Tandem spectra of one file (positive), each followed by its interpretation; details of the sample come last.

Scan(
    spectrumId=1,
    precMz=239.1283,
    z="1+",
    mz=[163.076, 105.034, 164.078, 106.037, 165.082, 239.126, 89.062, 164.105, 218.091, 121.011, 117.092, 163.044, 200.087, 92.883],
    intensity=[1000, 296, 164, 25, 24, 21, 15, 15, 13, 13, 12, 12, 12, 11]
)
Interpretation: C13H19O4+; most likely C13H18O4 as [M+H]+. No structure assigned. (p = 0.99). Observed at 4.1 min.
Assigned peaks: 105.034 C7H5O+ | 163.076 C10H11O2+ (C3H8O2 lost) | 239.126 precursor
Chance of each structure for C13H18O4 [M+H]+: 1-(2-hydroxypropoxy)propan-2-yl benzoate, CC(O)COCC(C)OC(=O)c1ccccc1, p=0.30 | 3-(3-hydroxypropoxy)propyl benzoate, O=C(OCCCOCCCO)c1ccccc1, p=0.12 | 2-(2-hydroxypropoxy)propyl benzoate, CC(O)COC(C)COC(=O)c1ccccc1, p=0.06 | 1-(1-hydroxypropan-2-yloxy)propan-2-yl benzoate, CC(CO)OCC(C)OC(=O)c1ccccc1, p=0.06 | 2-(1-hydroxypropan-2-yloxy)propyl benzoate, CC(CO)OC(C)COC(=O)c1ccccc1, p=0.03 | none of these, p=0.43

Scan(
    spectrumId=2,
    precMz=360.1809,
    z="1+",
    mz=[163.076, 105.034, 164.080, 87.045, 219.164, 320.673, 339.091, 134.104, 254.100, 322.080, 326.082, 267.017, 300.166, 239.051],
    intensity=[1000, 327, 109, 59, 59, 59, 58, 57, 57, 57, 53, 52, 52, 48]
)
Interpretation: Ion formula C20H26NO5+; adduct and structure open. (p = 0.91). Observed at 6.2 min.
Assigned peaks: 87.045 C4H7O2+ | 105.034 C7H5O+ | 163.076 C10H11O2+ | 254.100 C12H16NO5+

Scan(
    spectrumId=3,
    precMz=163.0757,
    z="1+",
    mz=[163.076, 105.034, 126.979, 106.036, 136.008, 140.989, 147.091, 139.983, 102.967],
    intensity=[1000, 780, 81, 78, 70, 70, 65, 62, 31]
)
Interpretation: C10H11O2+; most likely C10H10O2 as [M+H]+. No structure assigned. (p = 0.96). Observed at 6.2 min.
Assigned peaks: 105.034 C7H5O+ (C3H6O lost) | 163.076 precursor
Chance of each structure for C10H10O2 [M+H]+: Benzoylacetone, CC(=O)CC(=O)c1ccccc1, p=0.25 | 1-(7-methoxycyclohepta-1,3,4,6-tetraen-1-yl)ethanone, COC1=CC=C=CC=C1C(C)=O, p=0.10 | Allyl benzoate, C=CCOC(=O)c1ccccc1, p=0.08 | none of these, p=0.57

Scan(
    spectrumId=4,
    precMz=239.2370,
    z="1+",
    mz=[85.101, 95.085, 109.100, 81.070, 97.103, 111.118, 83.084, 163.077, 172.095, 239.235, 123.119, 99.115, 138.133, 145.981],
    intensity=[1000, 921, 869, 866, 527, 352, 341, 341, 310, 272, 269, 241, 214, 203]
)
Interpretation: Ion formula C16H31O+; adduct and structure open. (p = 0.94). Observed at 7.7 min.
Assigned peaks: 81.070 C6H9+ | 83.084 C6H11+ | 85.101 C6H13+ | 95.085 C7H11+ | 97.103 C7H13+ | 99.115 C7H15+ | 109.100 C8H13+ | 239.235 precursor
Chance of each structure for C16H30O [M+H]+: Hexadec-8-en-2-one, CCCCCCCC=CCCCCCC(C)=O, p=0.15 | 13-Methylpentadec-8-en-2-one, CCC(C)CCCC=CCCCCCC(C)=O, p=0.06 | none of these, p=0.79

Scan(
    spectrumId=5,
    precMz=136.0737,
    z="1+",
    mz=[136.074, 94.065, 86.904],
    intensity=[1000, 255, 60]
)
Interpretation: Ion formula C6H11NNaO+; adduct and structure open. This ion alone may not settle the call. (p = 0.96). Observed at 8.4 min.
Assigned peaks: 94.065 C6H8N+ (H3NaO lost) | 136.074 precursor

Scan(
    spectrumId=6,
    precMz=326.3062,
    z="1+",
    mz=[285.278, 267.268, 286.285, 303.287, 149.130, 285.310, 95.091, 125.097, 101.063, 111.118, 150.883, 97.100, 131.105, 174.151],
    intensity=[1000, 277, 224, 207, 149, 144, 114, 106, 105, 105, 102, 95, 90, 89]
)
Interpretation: Ion formula C20H40NO2+; adduct and structure open. (p = 0.97). Observed at 8.4 min.
Assigned peaks: 97.100 C7H13+ | 111.118 C8H15+ | 125.097 C8H13O+ | 267.268 C18H35O+ (C2H5NO lost) | 285.278 C18H37O2+ (C2H3N lost)
Chance of each structure for C20H36O2 [M+NH4]+: Sclareol, C=CC(C)(O)CCC1C(C)(O)CCC2C(C)(C)CCCC21C, p=0.30 | Labd-13-ene-8,15-diol, CC(=CCO)CCC1C(C)(O)CCC2C(C)(C)CCCC21C, p=0.05 | C=C1CCC2C(C)(CO)CCCC2(C)C1CCC(C)CCO, p=0.03 | none of these, p=0.62

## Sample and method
Source: Homo sapiens
Mass spectrometer: maXis (Bruker Daltonics maXis series)
Preparation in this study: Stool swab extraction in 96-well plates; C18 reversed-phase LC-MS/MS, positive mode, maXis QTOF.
Material: human stool
Title: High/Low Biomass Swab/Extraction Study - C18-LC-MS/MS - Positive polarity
